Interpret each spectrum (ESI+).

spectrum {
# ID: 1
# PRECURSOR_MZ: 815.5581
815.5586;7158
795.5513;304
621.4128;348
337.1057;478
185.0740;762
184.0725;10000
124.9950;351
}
Unassigned. Retention 10.4 min.

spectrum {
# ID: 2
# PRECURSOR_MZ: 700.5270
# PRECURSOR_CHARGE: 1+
698.9586;401
698.4488;880
638.4619;322
560.5107;467
559.5049;964 <C37H67O3+>
514.4592;374
365.2637;422
364.2632;1492 <C25H34NO+>
355.0725;398
338.2770;2091
337.2733;10000 <C21H37O3+>
306.2826;407
279.2679;1066 <C19H35O+>
266.2829;331
263.2317;377
203.0560;404
184.0732;4724 <C5H15NO4P+>
123.1164;301
109.1019;548
97.0642;301
}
Ion formula C39H75NO7P+; adduct and structure open. Class: Glycerophospholipids. Retention 10.1 min.

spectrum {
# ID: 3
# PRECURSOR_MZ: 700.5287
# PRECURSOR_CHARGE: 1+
698.4550;342
559.5108;778
365.2695;316
364.2618;1255
339.2776;428
338.2754;2520
337.2739;10000 <C21H37O3+>
306.2809;349
280.2653;312
279.2677;1180 <C19H35O+>
266.2841;398
263.2337;339
184.0724;2156 <C5H15NO4P+>
109.0998;378
95.0843;389
}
Ion formula C39H75NO7P+; adduct and structure open. Class: Glycerophospholipids. Retention 10.1 min.

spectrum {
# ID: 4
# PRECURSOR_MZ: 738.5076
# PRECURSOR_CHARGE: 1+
601.5204;407
599.4911;1152
598.4908;4756
597.4885;10000 <C39H65O4+>
367.2814;369
361.2705;572 <C23H37O3+>
328.2616;646 <C22H34NO+>
314.2783;468
313.2746;3406 <C22H35N+•>
282.2819;346
239.2346;483 <C16H31O+>
201.1646;313
184.0718;1614 <C5H15NO4P+>
159.1145;325
145.1015;496 <C11H13+>
131.0842;392
119.0842;422 <C9H11+>
95.0855;704 <C7H11+>
}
Ion formula C41H73NO8P+; adduct and structure open. Class: Glycerophospholipids. Retention 10.5 min.

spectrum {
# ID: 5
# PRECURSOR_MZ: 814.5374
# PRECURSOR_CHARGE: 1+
814.5396;392 <precursor>
675.5288;1570
674.5243;4880
673.5198;10000 <C45H69O4+>
385.2784;375
354.2805;534
289.2529;580 <C20H33O+>
185.0755;418
184.0732;4658 <C5H15NO4P+>
135.1158;375
}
Ion formula C47H77NO8P+; adduct and structure open. Class: Glycerophospholipids. Retention 10.4 min.

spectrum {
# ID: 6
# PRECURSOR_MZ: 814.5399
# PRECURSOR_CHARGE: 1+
675.5273;1316
674.5233;5454 <C41H73NO4P+>
673.5203;10000 <C45H69O4+>
385.2739;426 <C25H37O3+>
363.2898;424
354.2804;461
289.2534;411
184.0731;572 <C5H15NO4P+>
121.1004;396
}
Ion formula C47H77NO8P+; adduct and structure open. Retention 10.4 min.

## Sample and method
Source given for the study: food metagenome
MS platform: maXis
Preparation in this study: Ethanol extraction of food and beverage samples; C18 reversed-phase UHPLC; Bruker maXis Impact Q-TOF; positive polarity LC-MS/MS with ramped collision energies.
Study design: A reference collection of about 3500 food and beverage samples from the Global FoodOmics Project, analysed by untargeted LC-MS/MS to support a food-specific spectral search tool. The runs are not arranged as a controlled experiment with comparison groups.
This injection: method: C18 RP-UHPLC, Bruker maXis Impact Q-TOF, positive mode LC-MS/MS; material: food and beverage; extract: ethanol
Title: Global Foodomics dataset 3500
Accession: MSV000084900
